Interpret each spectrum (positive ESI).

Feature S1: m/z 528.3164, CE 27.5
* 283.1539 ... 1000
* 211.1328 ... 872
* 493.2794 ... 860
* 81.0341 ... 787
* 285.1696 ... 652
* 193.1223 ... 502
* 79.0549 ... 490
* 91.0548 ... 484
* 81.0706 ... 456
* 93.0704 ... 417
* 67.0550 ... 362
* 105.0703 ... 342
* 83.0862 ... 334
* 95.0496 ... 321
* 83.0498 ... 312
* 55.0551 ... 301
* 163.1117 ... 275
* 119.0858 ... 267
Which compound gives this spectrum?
Likely formula C27H42O9 ([M+NH4]+, ion C27H46NO9+).
Peak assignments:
- 55.0551: C4H7+
- 67.0550: C5H7+
- 79.0549: C6H7+
- 81.0341: C5H5O+
- 81.0706: C6H9+
- 83.0498: C5H7O+
- 83.0862: C6H11+
- 91.0548: C7H7+
- 93.0704: C7H9+
- 95.0496: C6H7O+
- 105.0703: C8H9+
- 119.0858: C9H11+
- 163.1117: C11H15O+
- 193.1223: C12H17O2+
- 211.1328: C12H19O3+
- 283.1539: C15H23O5+
- 285.1696: C15H25O5+
- 493.2794: C27H41O8+ loss of H2O + NH3

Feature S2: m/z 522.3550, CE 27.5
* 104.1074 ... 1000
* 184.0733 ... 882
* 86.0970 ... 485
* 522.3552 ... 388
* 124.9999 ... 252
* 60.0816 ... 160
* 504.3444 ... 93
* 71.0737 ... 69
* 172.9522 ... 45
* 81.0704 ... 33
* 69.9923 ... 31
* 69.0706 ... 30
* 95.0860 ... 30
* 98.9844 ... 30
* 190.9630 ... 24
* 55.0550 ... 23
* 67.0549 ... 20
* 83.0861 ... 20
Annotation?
[M+H]+ of LPC 18:1, C26H52NO7P (rule-based lipid annotation). Double-bond position and branching are not determined.
Peak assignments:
- 60.0816: C3H10N+
- 86.0970: C5H12N+
- 104.1074: C5H14NO+
- 124.9999: C2H6O4P+
- 184.0733: C5H15NO4P+
- 504.3444: C26H51NO6P+ loss of H2O
- 522.3552: precursor

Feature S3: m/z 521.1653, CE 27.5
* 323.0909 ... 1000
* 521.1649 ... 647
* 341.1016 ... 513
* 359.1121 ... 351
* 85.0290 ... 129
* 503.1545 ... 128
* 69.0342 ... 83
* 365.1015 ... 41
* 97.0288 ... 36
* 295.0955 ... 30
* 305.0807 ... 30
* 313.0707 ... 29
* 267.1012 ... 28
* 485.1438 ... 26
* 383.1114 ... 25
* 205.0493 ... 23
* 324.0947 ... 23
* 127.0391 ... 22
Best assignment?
Likely formula C25H28O12 ([M+H]+, ion C25H29O12+).
Peak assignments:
- 69.0342: C4H5O+
- 85.0290: C4H5O2+
- 323.0909: C19H15O5+ loss of C6H14O7
- 341.1016: C19H17O6+ loss of C6H12O6
- 359.1121: C19H19O7+ loss of C6H10O5
- 503.1545: C25H27O11+ loss of H2O
- 521.1649: precursor

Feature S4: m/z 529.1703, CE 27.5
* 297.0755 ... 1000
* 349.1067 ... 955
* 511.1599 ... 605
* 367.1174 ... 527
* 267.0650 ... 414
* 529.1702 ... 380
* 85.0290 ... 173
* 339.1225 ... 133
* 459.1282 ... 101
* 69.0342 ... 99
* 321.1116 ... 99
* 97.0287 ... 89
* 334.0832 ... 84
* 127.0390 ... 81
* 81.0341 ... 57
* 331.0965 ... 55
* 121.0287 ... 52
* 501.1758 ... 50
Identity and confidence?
The ion is C27H29O11+.
Peak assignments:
- 69.0342: C4H5O+
- 81.0341: C5H5O+
- 85.0290: C4H5O2+
- 97.0287: C5H5O2+
- 121.0287: C7H5O2+
- 127.0390: C6H7O3+
- 267.0650: C16H11O4+
- 297.0755: C17H13O5+
- 321.1116: C20H17O4+
- 331.0965: C21H15O4+ loss of C6H14O7
- 339.1225: C20H19O5+ loss of C7H10O6
- 349.1067: C21H17O5+ loss of C6H12O6
- 367.1174: C21H19O6+ loss of C6H10O5
- 459.1282: C23H23O10+ loss of C4H6O
- 501.1758: C26H29O10+ loss of CO
- 511.1599: C27H27O10+ loss of H2O
- 529.1702: precursor

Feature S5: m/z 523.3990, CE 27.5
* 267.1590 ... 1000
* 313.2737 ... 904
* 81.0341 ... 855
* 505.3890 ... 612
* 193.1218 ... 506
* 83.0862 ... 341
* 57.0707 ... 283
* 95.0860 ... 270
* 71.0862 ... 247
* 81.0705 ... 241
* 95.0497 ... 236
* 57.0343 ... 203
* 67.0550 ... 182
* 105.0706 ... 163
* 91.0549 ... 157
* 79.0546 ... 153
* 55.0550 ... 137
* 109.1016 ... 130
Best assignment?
Best formula C31H54O6 as [M+H]+; not identified further.
Peak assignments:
- 55.0550: C4H7+
- 57.0343: C3H5O+
- 57.0707: C4H9+
- 67.0550: C5H7+
- 71.0862: C5H11+
- 79.0546: C6H7+
- 81.0341: C5H5O+
- 81.0705: C6H9+
- 83.0862: C6H11+
- 91.0549: C7H7+
- 95.0497: C6H7O+
- 95.0860: C7H11+
- 105.0706: C8H9+
- 109.1016: C8H13+
- 193.1218: C12H17O2+
- 267.1590: C15H23O4+
- 313.2737: C19H37O3+
- 505.3890: C31H53O5+ loss of H2O

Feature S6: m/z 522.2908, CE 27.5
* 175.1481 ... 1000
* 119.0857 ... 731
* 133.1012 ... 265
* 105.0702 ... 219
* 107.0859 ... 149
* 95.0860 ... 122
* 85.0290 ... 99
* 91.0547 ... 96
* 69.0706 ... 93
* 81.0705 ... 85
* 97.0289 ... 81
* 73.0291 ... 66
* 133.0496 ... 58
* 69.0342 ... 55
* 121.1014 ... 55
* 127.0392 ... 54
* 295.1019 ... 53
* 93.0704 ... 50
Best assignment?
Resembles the [M+NH4]+ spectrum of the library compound (CC(O)C=CC1C(C)CC(OC2OC(COC3OCC(O)(CO)C3O)C(O)C(O)C2O)CC1(C)C, m/z 524.3065); the precursor differs by -H2. That gives C24H40O11 ([M+NH4]+). The scaffold is a hypothesis.
Peak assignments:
- 69.0342: C4H5O+
- 69.0706: C5H9+
- 81.0705: C6H9+
- 85.0290: C4H5O2+
- 91.0547: C7H7+
- 93.0704: C7H9+
- 95.0860: C7H11+
- 97.0289: C5H5O2+
- 105.0702: C8H9+
- 107.0859: C8H11+
- 119.0857: C9H11+
- 121.1014: C9H13+
- 127.0392: C6H7O3+
- 133.0496: C5H9O4+
- 133.1012: C10H13+
- 175.1481: C13H19+
- 295.1019: C11H19O9+

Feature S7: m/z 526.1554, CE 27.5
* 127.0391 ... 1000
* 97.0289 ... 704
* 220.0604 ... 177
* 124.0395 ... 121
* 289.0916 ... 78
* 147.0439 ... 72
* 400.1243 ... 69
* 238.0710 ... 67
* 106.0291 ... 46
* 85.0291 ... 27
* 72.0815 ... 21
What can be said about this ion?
Tentative composition C23H28NO13+.
Peak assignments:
- 97.0289: C5H5O2+
- 106.0291: C6H4NO+
- 124.0395: C6H6NO2+
- 127.0391: C6H7O3+
- 147.0439: C9H7O2+
- 220.0604: C11H10NO4+
- 238.0710: C11H12NO5+
- 289.0916: C12H17O8+
- 400.1243: C17H22NO10+ loss of C6H6O3

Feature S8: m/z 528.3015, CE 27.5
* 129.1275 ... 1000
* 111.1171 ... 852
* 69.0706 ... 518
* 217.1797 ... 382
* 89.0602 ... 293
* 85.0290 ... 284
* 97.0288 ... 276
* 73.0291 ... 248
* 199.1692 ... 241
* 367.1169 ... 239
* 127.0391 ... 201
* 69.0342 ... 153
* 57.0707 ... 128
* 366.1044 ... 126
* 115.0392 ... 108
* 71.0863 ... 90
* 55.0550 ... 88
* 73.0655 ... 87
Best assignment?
Likely formula C23H42O12 ([M+NH4]+, ion C23H46NO12+).
Peak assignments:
- 55.0550: C4H7+
- 57.0707: C4H9+
- 69.0342: C4H5O+
- 69.0706: C5H9+
- 71.0863: C5H11+
- 73.0291: C3H5O2+
- 73.0655: C4H9O+
- 85.0290: C4H5O2+
- 89.0602: C4H9O2+
- 97.0288: C5H5O2+
- 111.1171: C8H15+
- 115.0392: C5H7O3+
- 127.0391: C6H7O3+
- 129.1275: C8H17O+
- 199.1692: C12H23O2+
- 217.1797: C12H25O3+

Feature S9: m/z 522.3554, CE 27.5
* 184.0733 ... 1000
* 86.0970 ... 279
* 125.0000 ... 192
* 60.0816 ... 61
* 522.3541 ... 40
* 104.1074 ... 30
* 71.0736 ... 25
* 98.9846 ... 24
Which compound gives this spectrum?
Fragments are those of a lysophosphatidylcholine. Mass fits LPC 18:1, C26H52NO7P, as [M+H]+. The chain is known only by its carbons and double bonds.
Peak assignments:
- 60.0816: C3H10N+
- 86.0970: C5H12N+
- 125.0000: C2H6O4P+
- 184.0733: C5H15NO4P+
- 522.3541: precursor

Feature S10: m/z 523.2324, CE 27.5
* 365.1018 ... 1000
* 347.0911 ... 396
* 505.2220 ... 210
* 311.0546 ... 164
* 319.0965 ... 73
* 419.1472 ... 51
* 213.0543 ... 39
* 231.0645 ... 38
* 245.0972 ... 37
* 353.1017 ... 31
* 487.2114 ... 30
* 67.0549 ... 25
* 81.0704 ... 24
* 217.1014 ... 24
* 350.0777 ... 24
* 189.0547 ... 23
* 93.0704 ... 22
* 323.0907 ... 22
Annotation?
The ion is C30H35O8+.
Peak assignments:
- 311.0546: C17H11O6+
- 319.0965: C20H15O4+
- 347.0911: C21H15O5+ loss of C9H20O3
- 365.1018: C21H17O6+ loss of C9H18O2
- 505.2220: C30H33O7+ loss of H2O

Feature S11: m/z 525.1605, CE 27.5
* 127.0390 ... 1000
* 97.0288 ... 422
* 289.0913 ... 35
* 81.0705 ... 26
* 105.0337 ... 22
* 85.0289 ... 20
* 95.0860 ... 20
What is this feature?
The ion is C24H29O13+. Likely class: Organooxygen compounds.
Peak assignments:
- 97.0288: C5H5O2+
- 127.0390: C6H7O3+

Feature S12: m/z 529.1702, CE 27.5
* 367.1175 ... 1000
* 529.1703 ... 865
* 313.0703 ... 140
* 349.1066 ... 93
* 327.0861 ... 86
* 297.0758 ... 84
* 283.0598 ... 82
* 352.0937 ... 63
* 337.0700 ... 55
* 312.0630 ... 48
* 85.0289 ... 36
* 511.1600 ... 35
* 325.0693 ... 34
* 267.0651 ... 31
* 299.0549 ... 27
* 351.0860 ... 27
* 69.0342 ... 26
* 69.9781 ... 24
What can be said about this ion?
The ion is C27H29O11+.
Peak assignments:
- 283.0598: C16H11O5+
- 297.0758: C17H13O5+
- 313.0703: C17H13O6+
- 327.0861: C18H15O6+
- 337.0700: C19H13O6+ loss of C8H16O5
- 349.1066: C21H17O5+ loss of C6H12O6
- 367.1175: C21H19O6+ loss of C6H10O5
- 529.1703: precursor

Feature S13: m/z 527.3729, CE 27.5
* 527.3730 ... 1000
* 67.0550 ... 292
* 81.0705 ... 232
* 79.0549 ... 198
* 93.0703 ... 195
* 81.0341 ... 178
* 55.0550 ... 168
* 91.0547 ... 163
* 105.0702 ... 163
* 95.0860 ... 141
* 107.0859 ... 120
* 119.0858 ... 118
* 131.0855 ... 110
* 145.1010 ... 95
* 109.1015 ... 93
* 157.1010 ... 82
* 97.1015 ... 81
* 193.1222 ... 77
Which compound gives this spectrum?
The ion is C33H51O5+.
Peak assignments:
- 55.0550: C4H7+
- 67.0550: C5H7+
- 79.0549: C6H7+
- 81.0341: C5H5O+
- 81.0705: C6H9+
- 91.0547: C7H7+
- 93.0703: C7H9+
- 95.0860: C7H11+
- 97.1015: C7H13+
- 105.0702: C8H9+
- 107.0859: C8H11+
- 109.1015: C8H13+
- 119.0858: C9H11+
- 131.0855: C10H11+
- 145.1010: C11H13+
- 157.1010: C12H13+
- 193.1222: C12H17O2+
- 527.3730: precursor

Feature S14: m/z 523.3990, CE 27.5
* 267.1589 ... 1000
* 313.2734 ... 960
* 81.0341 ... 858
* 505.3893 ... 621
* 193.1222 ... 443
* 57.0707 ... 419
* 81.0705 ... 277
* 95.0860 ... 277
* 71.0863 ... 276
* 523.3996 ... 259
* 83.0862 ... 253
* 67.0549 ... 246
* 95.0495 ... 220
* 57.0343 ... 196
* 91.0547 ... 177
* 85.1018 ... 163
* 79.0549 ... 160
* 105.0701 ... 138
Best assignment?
Likely formula C31H54O6 ([M+H]+, ion C31H55O6+).
Peak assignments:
- 57.0343: C3H5O+
- 57.0707: C4H9+
- 67.0549: C5H7+
- 71.0863: C5H11+
- 79.0549: C6H7+
- 81.0341: C5H5O+
- 81.0705: C6H9+
- 83.0862: C6H11+
- 85.1018: C6H13+
- 91.0547: C7H7+
- 95.0495: C6H7O+
- 95.0860: C7H11+
- 105.0701: C8H9+
- 193.1222: C12H17O2+
- 267.1589: C15H23O4+
- 313.2734: C19H37O3+
- 505.3893: C31H53O5+ loss of H2O
- 523.3996: precursor

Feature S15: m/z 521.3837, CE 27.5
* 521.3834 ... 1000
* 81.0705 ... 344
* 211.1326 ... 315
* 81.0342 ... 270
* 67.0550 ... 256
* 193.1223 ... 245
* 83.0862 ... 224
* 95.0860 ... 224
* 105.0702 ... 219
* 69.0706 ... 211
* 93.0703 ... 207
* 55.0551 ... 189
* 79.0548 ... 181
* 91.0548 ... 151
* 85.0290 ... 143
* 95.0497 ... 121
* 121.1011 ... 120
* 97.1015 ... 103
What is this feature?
The ion is C31H53O6+.
Peak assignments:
- 55.0551: C4H7+
- 67.0550: C5H7+
- 69.0706: C5H9+
- 79.0548: C6H7+
- 81.0342: C5H5O+
- 81.0705: C6H9+
- 83.0862: C6H11+
- 85.0290: C4H5O2+
- 91.0548: C7H7+
- 93.0703: C7H9+
- 95.0497: C6H7O+
- 95.0860: C7H11+
- 97.1015: C7H13+
- 105.0702: C8H9+
- 121.1011: C9H13+
- 193.1223: C12H17O2+
- 211.1326: C12H19O3+
- 521.3834: precursor

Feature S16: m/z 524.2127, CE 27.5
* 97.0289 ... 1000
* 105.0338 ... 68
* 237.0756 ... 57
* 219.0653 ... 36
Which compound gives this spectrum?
Likely formula C25H30O11 ([M+NH4]+, ion C25H34NO11+). Likely class: Organooxygen compounds.
Peak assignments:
- 97.0289: C5H5O2+
- 105.0338: C7H5O+
- 237.0756: C12H13O5+
Possible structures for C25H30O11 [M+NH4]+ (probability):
- O=C(OCC1(O)COC(OC2C(OCc3ccccc3)OC(CO)C(O)C2O)C1O)c1ccccc1, p=0.15
- O=C(OCC1(O)COC(OC2C(O)C(CO)OC(OCc3ccccc3)C2O)C1O)c1ccccc1, p=0.08
- other, p=0.77

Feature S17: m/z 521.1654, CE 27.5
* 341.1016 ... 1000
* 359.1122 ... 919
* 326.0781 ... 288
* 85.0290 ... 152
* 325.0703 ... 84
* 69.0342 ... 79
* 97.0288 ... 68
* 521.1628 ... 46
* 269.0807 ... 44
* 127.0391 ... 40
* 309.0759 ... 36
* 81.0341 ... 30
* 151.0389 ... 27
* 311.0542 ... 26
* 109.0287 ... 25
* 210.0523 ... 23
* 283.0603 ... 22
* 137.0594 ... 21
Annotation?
The ion is C25H29O12+.
Peak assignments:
- 69.0342: C4H5O+
- 85.0290: C4H5O2+
- 97.0288: C5H5O2+
- 127.0391: C6H7O3+
- 269.0807: C16H13O4+
- 325.0703: C18H13O6+ loss of C7H16O6
- 326.0781: C18H14O6+•
- 341.1016: C19H17O6+ loss of C6H12O6
- 359.1122: C19H19O7+ loss of C6H10O5
- 521.1628: precursor

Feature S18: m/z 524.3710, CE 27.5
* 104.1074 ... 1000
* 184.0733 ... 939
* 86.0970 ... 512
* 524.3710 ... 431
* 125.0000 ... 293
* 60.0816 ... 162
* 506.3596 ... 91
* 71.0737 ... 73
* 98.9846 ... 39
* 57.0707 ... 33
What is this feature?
[M+H]+ of LPC 18:0, C26H54NO7P (rule-based lipid annotation).
Peak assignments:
- 60.0816: C3H10N+
- 86.0970: C5H12N+
- 104.1074: C5H14NO+
- 125.0000: C2H6O4P+
- 184.0733: C5H15NO4P+
- 506.3596: C26H53NO6P+ loss of H2O
- 524.3710: precursor

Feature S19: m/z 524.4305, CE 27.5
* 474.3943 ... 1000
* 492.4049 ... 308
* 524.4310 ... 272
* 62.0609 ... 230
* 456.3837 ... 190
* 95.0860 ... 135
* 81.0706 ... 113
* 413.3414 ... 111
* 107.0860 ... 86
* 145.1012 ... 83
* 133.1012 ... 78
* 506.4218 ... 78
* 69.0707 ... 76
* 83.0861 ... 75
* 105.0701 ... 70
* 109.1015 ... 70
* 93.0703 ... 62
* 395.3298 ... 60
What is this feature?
Likely formula C31H57NO5 ([M+H]+, ion C31H58NO5+).
Peak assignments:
- 62.0609: C2H8NO+
- 69.0707: C5H9+
- 81.0706: C6H9+
- 83.0861: C6H11+
- 93.0703: C7H9+
- 95.0860: C7H11+
- 105.0701: C8H9+
- 107.0860: C8H11+
- 109.1015: C8H13+
- 133.1012: C10H13+
- 145.1012: C11H13+
- 395.3298: C28H43O+ loss of C3H15NO4
- 413.3414: C28H45O2+ loss of C3H13NO3
- 456.3837: C30H50NO2+ loss of CH8O3
- 474.3943: C30H52NO3+ loss of CH6O2
- 492.4049: C30H54NO4+ loss of CH4O
- 506.4218: C31H56NO4+ loss of H2O
- 524.4310: precursor

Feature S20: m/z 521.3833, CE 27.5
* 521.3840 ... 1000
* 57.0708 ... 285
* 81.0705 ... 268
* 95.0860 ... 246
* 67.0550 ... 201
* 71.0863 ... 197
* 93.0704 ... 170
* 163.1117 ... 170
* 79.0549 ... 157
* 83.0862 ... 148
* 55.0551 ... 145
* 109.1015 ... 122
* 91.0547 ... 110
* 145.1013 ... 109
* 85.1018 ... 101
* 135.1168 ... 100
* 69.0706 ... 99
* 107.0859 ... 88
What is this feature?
The ion is C31H53O6+.
Peak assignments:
- 55.0551: C4H7+
- 57.0708: C4H9+
- 67.0550: C5H7+
- 69.0706: C5H9+
- 71.0863: C5H11+
- 79.0549: C6H7+
- 81.0705: C6H9+
- 83.0862: C6H11+
- 85.1018: C6H13+
- 91.0547: C7H7+
- 93.0704: C7H9+
- 95.0860: C7H11+
- 107.0859: C8H11+
- 109.1015: C8H13+
- 135.1168: C10H15+
- 145.1013: C11H13+
- 163.1117: C11H15O+
- 521.3840: precursor

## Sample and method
Study organism: Ormosia hosiei
Mass spectrometer: Q Exactive
Project: Reference metabolome of Ormosia hosiei, several tissues, redundant spectra removed
